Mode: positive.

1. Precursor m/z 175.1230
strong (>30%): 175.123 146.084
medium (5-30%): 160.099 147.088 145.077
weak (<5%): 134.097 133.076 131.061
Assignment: Ion C11H15N2+, likely [M+H]+ of C11H14N2; structure open. Estimated probability 0.90. RT = 19.9 min.
Candidates, with the chance of each: 6-methyl-2-propyl-1H-benzimidazole, CCCc1nc2ccc(C)cc2[nH]1 as [M+H]+: 18%; 1-ethyl-2,3-dimethylbenzimidazol-3-ium, CCn1c(C)[n+](C)c2ccccc21 as [M]+: 3%; something else: 79%

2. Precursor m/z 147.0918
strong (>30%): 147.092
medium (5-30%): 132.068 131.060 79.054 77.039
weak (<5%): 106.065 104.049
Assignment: Ion C9H11N2+, likely [M+H]+ of C9H10N2; structure open. Estimated probability 1.00. RT = 19.3 min

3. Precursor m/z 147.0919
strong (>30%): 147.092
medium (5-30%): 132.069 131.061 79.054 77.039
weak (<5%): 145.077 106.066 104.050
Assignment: The ion is C9H11N2+. Estimated probability 1.00. RT = 19.2 min

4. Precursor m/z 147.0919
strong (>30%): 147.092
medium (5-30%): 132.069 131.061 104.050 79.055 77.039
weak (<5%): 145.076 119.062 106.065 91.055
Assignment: The ion is C9H11N2+. Estimated probability 1.00. RT = 20.0 min

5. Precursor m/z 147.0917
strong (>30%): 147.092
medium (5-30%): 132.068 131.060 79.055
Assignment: Ion C9H11N2+, likely [M+H]+ of C9H10N2; structure open. Estimated probability 0.99. RT = 18.3 min

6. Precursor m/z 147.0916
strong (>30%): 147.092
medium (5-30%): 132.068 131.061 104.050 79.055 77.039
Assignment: Ion C9H11N2+, likely [M+H]+ of C9H10N2; structure open. Estimated probability 0.99. RT = 18.0 min.
Candidates for C9H10N2 [M+H]+, with the chance of each: 2,6-dimethyl-1H-benzimidazole, Cc1ccc2nc(C)[nH]c2c1: 7%; Dimethylbenzimidazole, Cc1cc2nc[nH]c2cc1C: 4%; something else: 89%

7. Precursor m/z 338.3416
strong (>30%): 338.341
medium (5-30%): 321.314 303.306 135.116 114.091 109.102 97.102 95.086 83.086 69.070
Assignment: Level 3: C22H43NO | [M+H]+ | FA 22:1 amide or isomer. RT = 19.2 min

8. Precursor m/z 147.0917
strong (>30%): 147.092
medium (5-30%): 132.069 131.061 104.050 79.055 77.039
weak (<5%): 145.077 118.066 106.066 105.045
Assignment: Ion C9H11N2+, likely [M+H]+ of C9H10N2; structure open. Estimated probability 0.99. RT = 20.0 min

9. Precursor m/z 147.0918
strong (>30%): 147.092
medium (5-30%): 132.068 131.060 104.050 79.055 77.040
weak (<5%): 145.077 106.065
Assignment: The ion is C9H11N2+. Estimated probability 1.00. RT = 19.8 min

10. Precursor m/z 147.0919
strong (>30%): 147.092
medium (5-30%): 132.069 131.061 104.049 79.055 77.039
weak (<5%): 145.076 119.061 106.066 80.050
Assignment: Ion C9H11N2+, likely [M+H]+ of C9H10N2; structure open. Estimated probability 1.00. RT = 20.3 min

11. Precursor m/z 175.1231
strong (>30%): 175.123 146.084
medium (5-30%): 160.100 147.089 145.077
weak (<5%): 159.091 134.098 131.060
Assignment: Ion C11H15N2+, likely [M+H]+ of C11H14N2; structure open. Estimated probability 0.90. RT = 19.9 min.
Candidates, with the chance of each: 6-methyl-2-propyl-1H-benzimidazole, CCCc1nc2ccc(C)cc2[nH]1 as [M+H]+: 19%; 1-ethyl-2,3-dimethylbenzimidazol-3-ium, CCn1c(C)[n+](C)c2ccccc21 as [M]+: 3%; something else: 78%

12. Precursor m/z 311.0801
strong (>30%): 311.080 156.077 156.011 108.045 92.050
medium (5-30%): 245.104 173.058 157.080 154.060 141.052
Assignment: [M+H]+ of Sulfadimethoxine (C12H14N4O4S); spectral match. N(c1cc(OC)nc(OC)n1)S(=O)(=O)c1ccc(N)cc1 Could also be Sulfadoxine (COc1ncnc(NS(=O)(=O)c2ccc(N)cc2)c1OC). RT = 6.0 min

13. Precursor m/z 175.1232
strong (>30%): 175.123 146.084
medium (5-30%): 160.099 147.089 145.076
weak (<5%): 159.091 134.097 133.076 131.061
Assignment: Ion C11H15N2+, likely [M+H]+ of C11H14N2; structure open. Estimated probability 0.90. RT = 19.6 min.
Candidates, with the chance of each: 6-methyl-2-propyl-1H-benzimidazole, CCCc1nc2ccc(C)cc2[nH]1 as [M+H]+: 19%; 1-ethyl-2,3-dimethylbenzimidazol-3-ium, CCn1c(C)[n+](C)c2ccccc21 as [M]+: 3%; something else: 78%

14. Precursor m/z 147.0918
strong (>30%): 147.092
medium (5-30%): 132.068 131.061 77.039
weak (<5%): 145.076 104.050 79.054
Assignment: Ion C9H11N2+, likely [M+H]+ of C9H10N2; structure open. Estimated probability 1.00. RT = 18.6 min

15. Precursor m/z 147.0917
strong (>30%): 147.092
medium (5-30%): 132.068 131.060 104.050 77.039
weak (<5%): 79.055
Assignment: Ion C9H11N2+, likely [M+H]+ of C9H10N2; structure open. Estimated probability 0.99. RT = 18.8 min.
Candidates for C9H10N2 [M+H]+, with the chance of each: 2,6-dimethyl-1H-benzimidazole, Cc1ccc2nc(C)[nH]c2c1: 7%; Dimethylbenzimidazole, Cc1cc2nc[nH]c2cc1C: 4%; something else: 89%

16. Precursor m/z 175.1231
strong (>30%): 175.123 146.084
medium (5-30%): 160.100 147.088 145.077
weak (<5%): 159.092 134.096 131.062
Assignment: Ion C11H15N2+, likely [M+H]+ of C11H14N2; structure open. Estimated probability 0.90. RT = 19.7 min.
Candidates, with the chance of each: 6-methyl-2-propyl-1H-benzimidazole, CCCc1nc2ccc(C)cc2[nH]1 as [M+H]+: 19%; 1-ethyl-2,3-dimethylbenzimidazol-3-ium, CCn1c(C)[n+](C)c2ccccc21 as [M]+: 3%; something else: 78%

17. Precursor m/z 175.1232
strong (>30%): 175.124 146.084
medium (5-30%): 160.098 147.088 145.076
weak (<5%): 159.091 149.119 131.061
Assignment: Ion C11H15N2+, likely [M+H]+ of C11H14N2; structure open. Estimated probability 0.90. RT = 20.1 min.
Candidates, with the chance of each: 6-methyl-2-propyl-1H-benzimidazole, CCCc1nc2ccc(C)cc2[nH]1 as [M+H]+: 19%; 1-ethyl-2,3-dimethylbenzimidazol-3-ium, CCn1c(C)[n+](C)c2ccccc21 as [M]+: 3%; something else: 78%

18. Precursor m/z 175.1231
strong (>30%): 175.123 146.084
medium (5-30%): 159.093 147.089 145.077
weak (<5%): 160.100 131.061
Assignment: Ion C11H15N2+, likely [M+H]+ of C11H14N2; structure open. Estimated probability 0.90. RT = 18.9 min.
Candidates, with the chance of each: 6-methyl-2-propyl-1H-benzimidazole, CCCc1nc2ccc(C)cc2[nH]1 as [M+H]+: 19%; 1-ethyl-2,3-dimethylbenzimidazol-3-ium, CCn1c(C)[n+](C)c2ccccc21 as [M]+: 3%; something else: 78%

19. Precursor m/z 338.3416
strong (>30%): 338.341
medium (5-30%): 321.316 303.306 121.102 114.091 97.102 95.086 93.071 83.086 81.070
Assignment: Level 3: C22H43NO | [M+H]+ | FA 22:1 amide or isomer. RT = 20.0 min

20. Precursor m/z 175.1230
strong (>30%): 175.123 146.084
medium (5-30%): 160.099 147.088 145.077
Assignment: Ion C11H15N2+, likely [M+H]+ of C11H14N2; structure open. Estimated probability 0.90. RT = 19.1 min.
Candidates, with the chance of each: 6-methyl-2-propyl-1H-benzimidazole, CCCc1nc2ccc(C)cc2[nH]1 as [M+H]+: 19%; 1-ethyl-2,3-dimethylbenzimidazol-3-ium, CCn1c(C)[n+](C)c2ccccc21 as [M]+: 3%; something else: 78%

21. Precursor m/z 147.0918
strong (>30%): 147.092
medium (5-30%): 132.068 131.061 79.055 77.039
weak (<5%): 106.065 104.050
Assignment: The ion is C9H11N2+. Estimated probability 1.00. RT = 19.0 min

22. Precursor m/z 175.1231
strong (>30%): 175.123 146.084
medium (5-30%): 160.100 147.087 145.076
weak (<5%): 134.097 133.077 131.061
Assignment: Ion C11H15N2+, likely [M+H]+ of C11H14N2; structure open. Estimated probability 0.90. RT = 20.1 min.
Candidates, with the chance of each: 6-methyl-2-propyl-1H-benzimidazole, CCCc1nc2ccc(C)cc2[nH]1 as [M+H]+: 19%; 1-ethyl-2,3-dimethylbenzimidazol-3-ium, CCn1c(C)[n+](C)c2ccccc21 as [M]+: 3%; something else: 78%

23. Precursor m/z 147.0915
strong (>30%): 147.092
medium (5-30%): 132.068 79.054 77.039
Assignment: Ion C9H11N2+, likely [M+H]+ of C9H10N2; structure open. Estimated probability 0.99. RT = 17.5 min.
Candidates for C9H10N2 [M+H]+, with the chance of each: Dimethylbenzimidazole, Cc1cc2nc[nH]c2cc1C: 13%; 2,6-dimethyl-1H-benzimidazole, Cc1ccc2nc(C)[nH]c2c1: 9%; 2,4-dimethyl-1H-benzimidazole, Cc1nc2c(C)cccc2[nH]1: 5%; something else: 73%

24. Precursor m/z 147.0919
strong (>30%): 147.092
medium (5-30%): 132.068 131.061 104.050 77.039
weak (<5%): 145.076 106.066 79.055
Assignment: Ion C9H11N2+, likely [M+H]+ of C9H10N2; structure open. Estimated probability 1.00. RT = 19.5 min

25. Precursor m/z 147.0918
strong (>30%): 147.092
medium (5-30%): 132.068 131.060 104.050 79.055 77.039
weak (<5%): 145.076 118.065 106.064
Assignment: Ion C9H11N2+, likely [M+H]+ of C9H10N2; structure open. Estimated probability 1.00. RT = 19.8 min

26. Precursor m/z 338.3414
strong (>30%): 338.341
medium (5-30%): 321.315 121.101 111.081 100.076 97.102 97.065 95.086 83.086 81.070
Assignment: Ion C22H44NO+, likely [M+H]+ of C22H43NO; structure open. Estimated probability 0.93. RT = 18.3 min

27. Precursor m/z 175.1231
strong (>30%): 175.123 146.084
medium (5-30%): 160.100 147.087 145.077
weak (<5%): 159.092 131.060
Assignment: Ion C11H15N2+, likely [M+H]+ of C11H14N2; structure open. Estimated probability 0.90. RT = 19.4 min.
Candidates, with the chance of each: 6-methyl-2-propyl-1H-benzimidazole, CCCc1nc2ccc(C)cc2[nH]1 as [M+H]+: 19%; 1-ethyl-2,3-dimethylbenzimidazol-3-ium, CCn1c(C)[n+](C)c2ccccc21 as [M]+: 3%; something else: 78%

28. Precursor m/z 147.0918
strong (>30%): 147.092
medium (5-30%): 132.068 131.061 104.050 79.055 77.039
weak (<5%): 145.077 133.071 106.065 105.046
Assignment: The ion is C9H11N2+. Estimated probability 1.00. RT = 20.1 min

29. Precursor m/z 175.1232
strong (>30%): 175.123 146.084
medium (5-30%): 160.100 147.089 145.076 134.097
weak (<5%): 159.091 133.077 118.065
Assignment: Ion C11H15N2+, likely [M+H]+ of C11H14N2; structure open. Estimated probability 0.91. RT = 20.2 min.
Candidates, with the chance of each: 6-methyl-2-propyl-1H-benzimidazole, CCCc1nc2ccc(C)cc2[nH]1 as [M+H]+: 19%; 1-ethyl-2,3-dimethylbenzimidazol-3-ium, CCn1c(C)[n+](C)c2ccccc21 as [M]+: 3%; something else: 78%

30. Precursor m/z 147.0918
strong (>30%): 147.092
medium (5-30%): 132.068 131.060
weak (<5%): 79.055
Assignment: Ion C9H11N2+, likely [M+H]+ of C9H10N2; structure open. Estimated probability 0.99. RT = 18.5 min

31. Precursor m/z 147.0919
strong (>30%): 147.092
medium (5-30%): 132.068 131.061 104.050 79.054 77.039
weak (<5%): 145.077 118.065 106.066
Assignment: Ion C9H11N2+, likely [M+H]+ of C9H10N2; structure open. Estimated probability 1.00. RT = 19.8 min

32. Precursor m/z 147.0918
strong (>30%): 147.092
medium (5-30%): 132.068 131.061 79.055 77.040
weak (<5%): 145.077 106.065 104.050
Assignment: Ion C9H11N2+, likely [M+H]+ of C9H10N2; structure open. Estimated probability 1.00. RT = 19.3 min

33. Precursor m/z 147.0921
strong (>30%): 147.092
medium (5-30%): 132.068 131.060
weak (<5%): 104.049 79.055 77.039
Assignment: Ion C9H11N2+, likely [M+H]+ of C9H10N2; structure open. Estimated probability 0.99. RT = 18.5 min.
Candidates for C9H10N2 [M+H]+, with the chance of each: 2,6-dimethyl-1H-benzimidazole, Cc1ccc2nc(C)[nH]c2c1: 7%; Dimethylbenzimidazole, Cc1cc2nc[nH]c2cc1C: 4%; something else: 89%

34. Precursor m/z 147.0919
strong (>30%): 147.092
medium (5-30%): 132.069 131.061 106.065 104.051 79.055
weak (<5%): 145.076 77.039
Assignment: The ion is C9H11N2+. Estimated probability 1.00. RT = 19.0 min

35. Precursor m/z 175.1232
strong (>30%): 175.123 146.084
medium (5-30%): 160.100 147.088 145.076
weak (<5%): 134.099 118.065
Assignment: Ion C11H15N2+, likely [M+H]+ of C11H14N2; structure open. Estimated probability 0.89. RT = 19.7 min.
Candidates, with the chance of each: 6-methyl-2-propyl-1H-benzimidazole, CCCc1nc2ccc(C)cc2[nH]1 as [M+H]+: 18%; 1-ethyl-2,3-dimethylbenzimidazol-3-ium, CCn1c(C)[n+](C)c2ccccc21 as [M]+: 3%; something else: 79%

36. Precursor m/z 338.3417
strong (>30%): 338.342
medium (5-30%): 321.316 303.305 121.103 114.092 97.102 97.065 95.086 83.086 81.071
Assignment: Level 3: C22H43NO | [M+H]+ | FA 22:1 amide or isomer. The chain is known only by its carbons and double bonds. RT = 19.8 min

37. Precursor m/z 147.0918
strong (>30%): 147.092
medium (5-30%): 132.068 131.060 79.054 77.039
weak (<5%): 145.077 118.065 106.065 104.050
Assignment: The ion is C9H11N2+. Estimated probability 1.00. RT = 19.5 min

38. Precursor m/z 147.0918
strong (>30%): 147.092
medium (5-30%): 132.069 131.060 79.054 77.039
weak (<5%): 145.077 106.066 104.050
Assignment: Ion C9H11N2+, likely [M+H]+ of C9H10N2; structure open. Estimated probability 1.00. RT = 19.5 min

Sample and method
Mass spectrometer: impact II
Sample metadata: method: positive mode, impact II; run type: blank
Dataset: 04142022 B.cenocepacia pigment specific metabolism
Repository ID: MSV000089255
